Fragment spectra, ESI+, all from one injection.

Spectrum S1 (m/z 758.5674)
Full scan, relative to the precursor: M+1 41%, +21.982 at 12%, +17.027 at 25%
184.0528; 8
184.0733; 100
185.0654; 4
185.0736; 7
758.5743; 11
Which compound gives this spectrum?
Fragments are those of a phosphatidylcholine. Mass fits PC 34:2, C42H80NO8P, as [M+H]+. Sum composition; the individual chains are not resolved. Elutes at 4.8 min. Energy setting: 20.
Assigned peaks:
758.5743: C42H81NO8P+ precursor
184.0733: C5H15NO4P+

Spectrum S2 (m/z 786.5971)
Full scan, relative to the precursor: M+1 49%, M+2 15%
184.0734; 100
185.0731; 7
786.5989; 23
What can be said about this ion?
[M+H]+ of PC 36:2, C44H84NO8P (rule-based lipid annotation). Elutes at 4.8 min. Energy setting: 20.
Assigned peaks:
786.5989: C44H85NO8P+ precursor
184.0734: C5H15NO4P+

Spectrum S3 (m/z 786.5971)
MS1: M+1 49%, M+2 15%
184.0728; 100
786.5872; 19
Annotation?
The ion is C44H85NO8P+. Likely class: Glycerophospholipids. Elutes at 4.8 min. Energy setting: 20.
Assigned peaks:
184.0728: C5H15NO4P+

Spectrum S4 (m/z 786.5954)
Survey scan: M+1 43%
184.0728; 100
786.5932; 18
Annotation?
The ion is C44H85NO8P+. Likely class: Glycerophospholipids. Elutes at 4.8 min. Energy setting: 20.
Assigned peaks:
786.5932: C44H85NO8P+ precursor
184.0728: C5H15NO4P+

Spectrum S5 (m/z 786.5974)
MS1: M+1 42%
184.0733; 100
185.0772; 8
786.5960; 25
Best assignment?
phosphatidylcholine; PC 36:2; C44H84NO8P; [M+H]+. Elutes at 4.8 min. Energy setting: 20.
Assigned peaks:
786.5960: C44H85NO8P+ precursor
184.0733: C5H15NO4P+

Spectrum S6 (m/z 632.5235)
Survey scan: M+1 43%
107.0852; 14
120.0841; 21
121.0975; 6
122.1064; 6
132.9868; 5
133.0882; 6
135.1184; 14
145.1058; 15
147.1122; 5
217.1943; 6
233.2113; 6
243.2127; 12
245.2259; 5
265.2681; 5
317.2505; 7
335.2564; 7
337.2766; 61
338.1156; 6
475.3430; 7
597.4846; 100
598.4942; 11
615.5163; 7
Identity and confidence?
The ion is C39H70NO5+. Likely class: Glycerolipids. Elutes at 4.8 min. Energy setting: 20.
Assigned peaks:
598.4942: C39H66O4+•
597.4846: C39H65O4+ (loss of H2O + NH3)
475.3430: C29H47O5+
337.2766: C24H35N+•
335.2564: C21H35O3+
245.2259: C18H29+
233.2113: C13H29O3+
217.1943: C16H25+
107.0852: C8H11+

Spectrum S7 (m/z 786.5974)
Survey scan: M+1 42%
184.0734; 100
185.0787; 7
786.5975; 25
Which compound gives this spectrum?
The ion is C44H85NO8P+. Likely class: Glycerophospholipids. Elutes at 4.8 min. Energy setting: 20.
Assigned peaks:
786.5975: C44H85NO8P+ precursor
184.0734: C5H15NO4P+

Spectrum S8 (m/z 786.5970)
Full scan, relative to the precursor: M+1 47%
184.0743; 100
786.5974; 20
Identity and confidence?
Fragments are those of a phosphatidylcholine. Mass fits PC 36:2, C44H84NO8P, as [M+H]+. Elutes at 4.9 min. Energy setting: 20.
Assigned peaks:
786.5974: C44H85NO8P+ precursor
184.0743: C5H15NO4P+

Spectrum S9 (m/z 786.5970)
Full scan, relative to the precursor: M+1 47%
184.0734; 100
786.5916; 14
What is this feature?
The ion is C44H85NO8P+. Likely class: Glycerophospholipids. Elutes at 4.9 min. Energy setting: 20.
Assigned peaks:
786.5916: C44H85NO8P+ precursor
184.0734: C5H15NO4P+

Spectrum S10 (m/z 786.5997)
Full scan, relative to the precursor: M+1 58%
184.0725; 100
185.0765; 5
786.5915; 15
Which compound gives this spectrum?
Level 3: PC 36:2 | C44H84NO8P | [M+H]+. Elutes at 4.9 min. Energy setting: 20.
Assigned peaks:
786.5915: C44H85NO8P+ precursor
184.0725: C5H15NO4P+

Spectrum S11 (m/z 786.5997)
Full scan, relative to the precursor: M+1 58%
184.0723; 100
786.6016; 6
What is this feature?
The ion is C44H85NO8P+. Likely class: Glycerophospholipids. Elutes at 4.9 min. Energy setting: 20.
Assigned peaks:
786.6016: C44H85NO8P+ precursor
184.0723: C5H15NO4P+

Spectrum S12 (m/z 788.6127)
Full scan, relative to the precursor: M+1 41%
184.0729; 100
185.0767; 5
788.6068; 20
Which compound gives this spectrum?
Ion C44H87NO8P+, likely [M+H]+ of C44H86NO8P; structure open. Likely class: Glycerophospholipids. Elutes at 4.9 min. Energy setting: 20.
Assigned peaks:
184.0729: C5H15NO4P+

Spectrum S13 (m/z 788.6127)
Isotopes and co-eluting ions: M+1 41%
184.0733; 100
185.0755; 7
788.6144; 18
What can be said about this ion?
Ion C44H87NO8P+, likely [M+H]+ of C44H86NO8P; structure open. Likely class: Glycerophospholipids. Elutes at 4.9 min. Energy setting: 20.
Assigned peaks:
788.6144: C44H87NO8P+ precursor
184.0733: C5H15NO4P+

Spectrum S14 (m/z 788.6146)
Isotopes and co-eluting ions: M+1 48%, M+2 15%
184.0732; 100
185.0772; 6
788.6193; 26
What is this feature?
Ion C44H87NO8P+, likely [M+H]+ of C44H86NO8P; structure open. Likely class: Glycerophospholipids. Elutes at 4.9 min. Energy setting: 20.
Assigned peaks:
788.6193: C44H87NO8P+ precursor
184.0732: C5H15NO4P+

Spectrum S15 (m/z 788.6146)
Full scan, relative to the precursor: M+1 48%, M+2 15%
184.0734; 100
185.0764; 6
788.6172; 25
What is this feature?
Ion C44H87NO8P+, likely [M+H]+ of C44H86NO8P; structure open. Likely class: Glycerophospholipids. Elutes at 4.9 min. Energy setting: 20.
Assigned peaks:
788.6172: C44H87NO8P+ precursor
184.0734: C5H15NO4P+

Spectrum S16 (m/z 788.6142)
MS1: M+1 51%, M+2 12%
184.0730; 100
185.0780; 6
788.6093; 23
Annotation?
Ion C44H87NO8P+, likely [M+H]+ of C44H86NO8P; structure open. Likely class: Glycerophospholipids. Elutes at 4.9 min. Energy setting: 20.
Assigned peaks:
788.6093: C44H87NO8P+ precursor
184.0730: C5H15NO4P+

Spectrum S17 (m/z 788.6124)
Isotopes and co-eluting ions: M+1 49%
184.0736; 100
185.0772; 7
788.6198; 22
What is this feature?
Ion C44H87NO8P+, likely [M+H]+ of C44H86NO8P; structure open. Likely class: Glycerophospholipids. Elutes at 5.0 min. Energy setting: 20.
Assigned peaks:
788.6198: C44H87NO8P+ precursor
184.0736: C5H15NO4P+

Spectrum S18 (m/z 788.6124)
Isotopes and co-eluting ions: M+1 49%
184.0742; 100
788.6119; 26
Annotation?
phosphatidylcholine; PC 36:1; C44H86NO8P; [M+H]+. Elutes at 5.0 min. Energy setting: 20.
Assigned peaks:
788.6119: C44H87NO8P+ precursor
184.0742: C5H15NO4P+

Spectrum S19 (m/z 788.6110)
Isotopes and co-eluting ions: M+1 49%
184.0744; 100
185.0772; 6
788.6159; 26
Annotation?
phosphatidylcholine; PC 36:1; C44H86NO8P; [M+H]+. Elutes at 5.0 min. Energy setting: 20.
Assigned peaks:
788.6159: C44H87NO8P+ precursor
184.0744: C5H15NO4P+

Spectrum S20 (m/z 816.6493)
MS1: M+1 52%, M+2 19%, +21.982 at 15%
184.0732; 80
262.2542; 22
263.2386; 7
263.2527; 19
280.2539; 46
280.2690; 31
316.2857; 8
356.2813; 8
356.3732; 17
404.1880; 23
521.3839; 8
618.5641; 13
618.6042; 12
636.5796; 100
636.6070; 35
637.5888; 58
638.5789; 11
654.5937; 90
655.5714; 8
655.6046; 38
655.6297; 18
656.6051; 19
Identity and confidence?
[M+H]+ of PC 38:1, C46H90NO8P (rule-based lipid annotation). Elutes at 5.0 min. Energy setting: 20.
Assigned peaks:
655.6046: C44H79O3+
654.5937: C40H81NO3P+
637.5888: C44H77O2+
636.6070: C44H78NO+
356.2813: C20H38NO4+
316.2857: C18H38NO3+
263.2386: C18H31O+
262.2542: C18H32N+
184.0732: C5H15NO4P+

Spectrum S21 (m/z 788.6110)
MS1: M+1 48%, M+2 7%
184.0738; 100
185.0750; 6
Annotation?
[M+H]+ of PC 36:1, C44H86NO8P (rule-based lipid annotation). Sum composition; the individual chains are not resolved. Elutes at 5.0 min. Energy setting: 20.
Assigned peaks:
184.0738: C5H15NO4P+

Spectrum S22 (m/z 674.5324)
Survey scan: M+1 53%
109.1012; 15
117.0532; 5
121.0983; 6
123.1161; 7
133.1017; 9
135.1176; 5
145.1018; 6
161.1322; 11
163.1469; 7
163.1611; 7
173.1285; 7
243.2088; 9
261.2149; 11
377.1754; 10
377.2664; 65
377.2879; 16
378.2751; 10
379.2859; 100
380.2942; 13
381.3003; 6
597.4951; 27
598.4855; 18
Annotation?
The ion is C41H72NO6+. Likely class: Glycerolipids. Elutes at 5.1 min. Energy setting: 20.
Assigned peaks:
598.4855: C38H64NO4+ (loss of C3H8O2)
380.2942: C23H40O4+•
379.2859: C23H39O4+
378.2751: C23H38O4+•
377.2879: C20H41O6+
377.2664: C23H37O4+
161.1322: C12H17+
145.1018: C11H13+
135.1176: C10H15+
133.1017: C10H13+
123.1161: C9H15+
109.1012: C8H13+

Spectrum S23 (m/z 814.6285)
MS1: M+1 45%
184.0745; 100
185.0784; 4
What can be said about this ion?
PC 38:2, C46H88NO8P, [M+H]+; phosphatidylcholine by its class-specific fragments. Elutes at 5.1 min. Energy setting: 20.

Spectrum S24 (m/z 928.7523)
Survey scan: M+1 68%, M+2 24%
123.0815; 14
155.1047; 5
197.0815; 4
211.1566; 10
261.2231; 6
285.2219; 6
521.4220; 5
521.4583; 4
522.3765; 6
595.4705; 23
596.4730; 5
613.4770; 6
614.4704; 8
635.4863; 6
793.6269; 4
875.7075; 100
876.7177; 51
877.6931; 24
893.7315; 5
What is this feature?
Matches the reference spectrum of TG 54:6;O2: C57H98O8, ion [M+NH4]+. Compound class: triacylglycerol. Elutes at 5.2 min. Energy setting: 20.
Assigned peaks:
876.7177: C57H96O6+•
875.7075: C57H95O6+ (loss of 2 H2O + NH3)
635.4863: C38H67O7+
595.4705: C39H63O4+
522.3765: C30H52NO6+
521.4583: C33H61O4+
521.4220: C32H57O5+
285.2219: C20H29O+
197.0815: C10H13O4+

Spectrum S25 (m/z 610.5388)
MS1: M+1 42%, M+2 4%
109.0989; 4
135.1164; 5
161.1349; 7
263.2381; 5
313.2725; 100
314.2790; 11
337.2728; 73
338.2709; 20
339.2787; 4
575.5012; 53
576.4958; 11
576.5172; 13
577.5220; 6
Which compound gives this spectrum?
The ion is C37H72NO5+. Likely class: Glycerolipids. Elutes at 5.2 min. Energy setting: 20.
Assigned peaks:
576.4958: C36H66NO4+ (loss of CH6O)
575.5012: C37H67O4+ (loss of H2O + NH3)
338.2709: C20H36NO3+
337.2728: C21H37O3+
313.2725: C19H37O3+
263.2381: C18H31O+
135.1164: C10H15+

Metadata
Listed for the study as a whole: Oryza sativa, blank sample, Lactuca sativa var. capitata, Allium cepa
Mass spectrometer: Waters Xevo G2 Q-Tof
Sample metadata: organism: Glycine max; tissue: seed; cultivar: Kurofune edamame
Study: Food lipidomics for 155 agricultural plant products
